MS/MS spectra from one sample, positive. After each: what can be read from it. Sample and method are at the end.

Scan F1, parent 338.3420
338.3420   100 = C22H44NO+ (precursor); 97.1018   60 = C7H13+; 83.0862   54 = C6H11+; 321.3155   46 = C22H41O+ (loss of NH3); 303.3046   35 = C22H39+ (loss of H2O + NH3); 95.0861   34 = C7H11+; 81.0706   31 = C6H9+; 135.1171   29 = C10H15+; 111.1173   26 = C8H15+; 121.1015   25 = C9H13+; 109.1016   24 = C8H13+; 149.1327   23 = C11H17+; 114.0917   19 = C6H12NO+; 100.0762   17 = C5H10NO+; 123.1171   15 = C9H15+; 111.0809   14 = C7H11O+; 85.1019   14 = C6H13+; 107.0861   14 = C8H11+
What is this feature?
C22H44NO+; most likely C22H43NO as [M+H]+. No structure assigned. Likely class: Fatty Acyls. Elutes at 11.2 min.

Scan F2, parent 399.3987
95.0861   100 = C7H11+; 81.0706   72 = C6H9+; 109.1016   66 = C8H13+; 399.3990   62 = C29H51+ (precursor); 149.1326   57 = C11H17+; 135.1171   48 = C10H15+; 123.1172   45 = C9H15+; 121.1015   37 = C9H13+; 163.1482   36 = C12H19+; 83.0862   28 = C6H11+; 203.1798   22 = C15H23+; 177.1640   22 = C13H21+; 137.1328   21 = C10H17+; 107.0860   20 = C8H11+; 97.1019   19 = C7H13+; 111.1174   19 = C8H15+; 151.1487   18 = C11H19+; 189.1637   15 = C14H21+
Which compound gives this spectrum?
The ion is C29H51+. Likely class: Steroids and steroid derivatives. Elutes at 10.8 min.

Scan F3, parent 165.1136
165.1136   100 = C8H13N4+ (precursor); 124.0873   71 = C6H10N3+ (loss of C2H3N); 83.0611   32 = C4H7N2+ (loss of C4H6N2); 122.0717   30 = C6H8N3+ (loss of C2H5N); 148.0870   29 = C8H10N3+ (loss of NH3); 97.0766   16 = C5H9N2+ (loss of C3H4N2); 107.0609   14 = C6H7N2+ (loss of C2H6N2); 125.0951   13; 81.0454   13 = C4H5N2+ (loss of C4H8N2); 123.0794   13 = C6H9N3+•; 123.0920   12 = C7H11N2+ (loss of CH2N2); 138.1028   12 = C7H12N3+ (loss of HCN); 98.0719   9 = C4H8N3+ (loss of C4H5N); 123.0669   9 = C5H7N4+ (loss of C3H6); 137.0958   7; 110.0719   7 = C5H8N3+ (loss of C3H5N); 109.0765   6 = C6H9N2+ (loss of C2H4N2); 95.0609   6 = C5H7N2+ (loss of C3H6N2)
Best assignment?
The ion is C8H13N4+. Elutes at 10.7 min.

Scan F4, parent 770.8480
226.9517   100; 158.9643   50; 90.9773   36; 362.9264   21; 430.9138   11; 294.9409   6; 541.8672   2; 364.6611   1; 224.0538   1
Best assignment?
No confident match or formula. Elutes at 11.6 min.

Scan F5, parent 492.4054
167.0705   100 = C9H11O3+; 429.3368   95 = C28H45O3+ (loss of C2H9NO); 207.1018   16 = C12H15O3+; 83.0863   13 = C6H11+; 97.1018   12 = C7H13+; 347.2579   10 = C22H35O3+; 151.0755   10 = C9H11O2+; 95.0862   9 = C7H11+; 193.0857   9 = C11H13O3+; 81.0706   9 = C6H9+; 221.1173   8 = C13H17O3+; 111.1173   8 = C8H15+; 165.0911   7 = C10H13O2+; 205.0861   6 = C12H13O3+; 109.1018   6 = C8H13+; 181.0862   6 = C10H13O3+; 291.1967   5 = C18H27O3+; 411.3237   5
Annotation?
Ion formula probably C30H54NO4+. Elutes at 10.6 min.

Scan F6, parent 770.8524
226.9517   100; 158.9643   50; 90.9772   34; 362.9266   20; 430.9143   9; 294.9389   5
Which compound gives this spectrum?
Unknown. Elutes at 11.9 min.

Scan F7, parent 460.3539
165.0912   100 = C10H13O2+; 460.3549   71 = C27H46N3O3+ (precursor); 164.0834   47 = C10H12O2+•; 414.3491   28 = C26H44N3O+ (loss of CH2O2); 442.3437   24 = C27H44N3O2+ (loss of H2O); 205.1228   13 = C13H17O2+; 166.0948   9; 136.0886   6; 95.0862   4 = C7H11+; 137.0965   4; 109.1017   3; 149.0966   3; 81.0706   3; 203.1070   3; 177.0914   3; 187.1119   3; 201.1276   3; 191.1074   3
Identity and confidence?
Formula only (level 4): C27H45N3O3, [M+H]+. Elutes at 10.8 min.

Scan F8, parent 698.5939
617.5149   100 = C39H69O5+ (loss of C2H11NO2); 599.5042   83 = C39H67O4+ (loss of C2H13NO3); 337.2737   71 = C21H37O3+; 95.0862   24 = C7H11+; 81.0707   23 = C6H9+; 109.1018   15 = C8H13+; 339.2899   15 = C21H39O3+; 121.1017   12 = C9H13+; 263.2379   12 = C18H31O+; 135.1172   11 = C10H15+; 261.2220   11 = C18H29O+; 97.1016   10 = C7H13+; 83.0862   10 = C6H11+; 335.2591   10 = C21H35O3+; 93.0703   10 = C7H9+; 147.1168   9 = C11H15+; 107.0862   8 = C8H11+; 543.4750   8
Best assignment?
Ion formula probably C41H80NO7+. Elutes at 11.0 min.

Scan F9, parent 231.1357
231.1364   100 = C11H15N6+ (precursor); 190.1087   56 = C9H12N5+ (loss of C2H3N); 149.0824   45 = C7H9N4+ (loss of C4H6N2); 122.0717   27 = C6H8N3+; 189.1138   26 = C10H13N4+ (loss of CH2N2); 191.1168   25 = C9H13N5+•; 148.0871   24 = C8H10N3+ (loss of C3H5N3); 214.1087   23 = C11H12N5+ (loss of NH3); 151.0979   21 = C7H11N4+ (loss of C4H4N2); 163.0980   21 = C8H11N4+ (loss of C3H4N2); 110.0719   19 = C5H8N3+; 173.0822   17 = C9H9N4+ (loss of C2H6N2); 188.0935   14 = C9H10N5+ (loss of C2H5N); 108.0560   14 = C5H6N3+; 204.1247   13 = C10H14N5+ (loss of HCN); 95.0611   11 = C5H7N2+; 175.0989   11 = C9H11N4+ (loss of C2H4N2); 109.0766   10 = C6H9N2+
Annotation?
The ion is C11H15N6+. Another ion of the same compound would help confirm this. Elutes at 11.0 min.

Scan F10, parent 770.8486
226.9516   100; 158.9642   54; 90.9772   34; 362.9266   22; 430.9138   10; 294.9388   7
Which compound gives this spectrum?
Unassigned. Elutes at 11.9 min.

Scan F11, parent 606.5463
95.0861   100 = C7H11+; 81.0706   80 = C6H9+; 109.1019   48 = C8H13+; 589.5200   42 = C38H69O4+ (loss of NH3); 557.4957   39 = C37H65O3+ (loss of CH7NO); 123.1174   37 = C9H15+; 121.1016   32 = C9H13+; 133.1012   30 = C10H13+; 83.0861   28 = C6H11+; 135.1169   26 = C10H15+; 93.0706   25 = C7H9+; 107.0859   25 = C8H11+; 475.3773   23; 97.1017   23 = C7H13+; 137.1327   23 = C10H17+; 149.1325   23 = C11H17+; 571.4695   23; 119.0859   20 = C9H11+
What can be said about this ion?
Formula only (level 4): C38H68O4, [M+NH4]+. Elutes at 11.2 min.

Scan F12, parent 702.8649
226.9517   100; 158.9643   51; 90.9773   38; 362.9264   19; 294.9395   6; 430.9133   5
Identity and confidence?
Not annotated. Elutes at 12.0 min.

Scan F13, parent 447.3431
167.0705   100 = C9H11O3+; 447.3452   94 = C23H47N2O6+ (precursor); 406.3304   58; 165.0910   49 = C10H13O2+; 151.0757   36 = C9H11O2+; 95.0862   35 = C7H11+; 429.3680   34; 83.0863   33 = C6H11+; 401.3418   29; 429.3333   28 = C23H45N2O5+ (loss of H2O); 166.0950   27; 81.0707   23 = C6H9+; 360.3241   22; 109.1013   22 = C8H13+; 97.1017   22 = C7H13+; 205.1226   16 = C13H17O2+; 123.1172   15 = C9H15+; 221.1177   14 = C13H17O3+
Annotation?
Level 4: C23H47N2O6+. Elutes at 10.7 min.

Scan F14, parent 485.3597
485.3605   100 = C29H50NaO4+ (precursor); 467.3498   18 = C29H48NaO3+ (loss of H2O); 203.0680   15 = C10H12NaO3+; 305.2818   3 = C19H38NaO+; 470.3373   3 = C28H47NaO4+•; 188.0444   1
Best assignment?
C29H50NaO4+; most likely C29H50O4 as [M+Na]+. No structure assigned. Elutes at 10.8 min.
Candidates for C29H50O4 [M+Na]+, with the chance of each: CC1=C(CCC(C)(O)CCCC(C)CCCC(C)CCCC(C)C)C(=O)C2(C)OC2(C)C1=O, p=0.12; CC1=C(C)C(=O)C2(CCC(C)(O)CCCC(C)CCCC(C)CCCC(C)C)OC2(C)C1=O, p=0.08; CC1=C(C)C(=O)C(CCC(C)(O)CCCC(C)CCCC(C)CCCC(C)CO)=C(C)C1=O, p=0.07; CC1=C(C)C2(O)OC(C)(CCCC(C)CCCC(C)CCCC(C)CO)CCC2=C(C)C1=O (in silico), p=0.03; other, p=0.70

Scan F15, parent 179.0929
137.0823   100 = C6H9N4+ (loss of C2H2O); 95.0609   29 = C5H7N2+ (loss of C3H4N2O); 179.0931   28 = C8H11N4O+ (precursor); 138.1026   28; 162.1025   20; 136.0870   15 = C7H10N3+ (loss of HNCO); 97.0766   12 = C5H9N2+ (loss of C3H2N2O); 121.0764   9 = C7H9N2+ (loss of CH2N2O); 111.0920   8 = C6H11N2+ (loss of C2N2O); 110.0718   7 = C5H8N3+ (loss of C3H3NO); 120.0561   7 = C6H6N3+ (loss of C2H5NO); 138.0664   7 = C6H8N3O+ (loss of C2H3N); 81.0455   6 = C4H5N2+ (loss of C4H6N2O); 97.0403   6 = C4H5N2O+ (loss of C4H6N2); 122.0717   6 = C6H8N3+ (loss of C2H3NO); 96.0562   6 = C4H6N3+ (loss of C4H5NO); 161.0824   6 = C8H9N4+ (loss of H2O); 137.1073   5
Identity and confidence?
The ion is C8H11N4O+. Elutes at 11.6 min.

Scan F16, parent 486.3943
165.0912   100 = C10H13O2+; 429.3731   66 = C29H49O2+ (loss of C2H3NO); 163.1120   20 = C11H15O+; 205.1225   14 = C13H17O2+; 191.1067   12 = C12H15O2+; 177.0913   11 = C11H13O2+; 149.0963   10 = C10H13O+; 219.1382   8 = C14H19O2+; 85.1019   7 = C6H13+; 97.1018   7 = C7H13+; 83.0862   6 = C6H11+; 175.1120   6 = C12H15O+; 444.3836   6 = C29H50NO2+ (loss of C2H2O); 430.3804   6; 111.1173   5 = C8H15+; 95.0861   5 = C7H11+; 81.0706   5 = C6H9+; 401.3425   4 = C27H45O2+ (loss of C4H7NO)
Which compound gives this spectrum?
The ion is C31H52NO3+. Likely class: Prenol lipids. Elutes at 12.2 min.

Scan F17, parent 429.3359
167.0705   100 = C9H11O3+; 83.0862   18 = C6H11+; 151.0755   16 = C9H11O2+; 207.1018   13 = C12H15O3+; 165.0912   13 = C10H13O2+; 97.1018   12 = C7H13+; 95.0861   10 = C7H11+; 193.0862   9 = C11H13O3+; 81.0706   9 = C6H9+; 429.3353   9 = C28H45O3+ (precursor); 111.1173   7 = C8H15+; 205.0863   7 = C12H13O3+; 165.0550   7 = C9H9O3+; 109.1016   7 = C8H13+; 221.1174   6 = C13H17O3+; 203.1068   6 = C13H15O2+; 123.1172   5 = C9H15+; 189.0910   5 = C12H13O2+
What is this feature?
The ion is C28H45O3+. Likely class: Prenol lipids. Elutes at 10.6 min.

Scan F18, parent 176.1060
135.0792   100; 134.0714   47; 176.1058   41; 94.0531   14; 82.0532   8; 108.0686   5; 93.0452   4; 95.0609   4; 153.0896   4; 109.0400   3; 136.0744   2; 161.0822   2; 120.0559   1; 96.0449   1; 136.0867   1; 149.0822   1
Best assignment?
Unknown. Elutes at 11.0 min.

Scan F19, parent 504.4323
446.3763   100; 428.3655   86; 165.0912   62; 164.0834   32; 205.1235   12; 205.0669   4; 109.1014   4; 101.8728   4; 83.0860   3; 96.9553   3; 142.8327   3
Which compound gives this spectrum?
Unknown. Elutes at 10.9 min.

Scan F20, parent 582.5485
264.2687   100 = C18H34N+; 252.2689   12 = C17H34N+; 282.2789   12; 564.5358   8 = C36H70NO3+ (loss of H2O); 82.0657   4; 546.5236   4; 528.5123   4; 516.5128   3; 81.0705   2; 265.2549   2; 79.0547   2; 83.0863   2; 121.1018   1 = C9H13+; 135.1172   1 = C10H15+; 247.2412   1; 95.0862   1 = C7H11+; 266.2838   1; 200.8358   1
What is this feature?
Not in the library, but it fragments like Cer 36:2;O2 offset by +18.0106 = +H2O. Ion formula C36H72NO4+. Probably water added: a hydrated form, or a less dehydrated ion of the same compound; the site is not known. Treat the relationship as a lead only. Elutes at 11.6 min.

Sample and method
Species: Mus musculus
Instrument: Q Exactive
Sample metadata: material: feces; treatment: normal chow diet (control); extract: methanol-water (4:1); method: C18 reverse phase, positive ESI, Q Exactive; health: healthy; time: day 82
Project: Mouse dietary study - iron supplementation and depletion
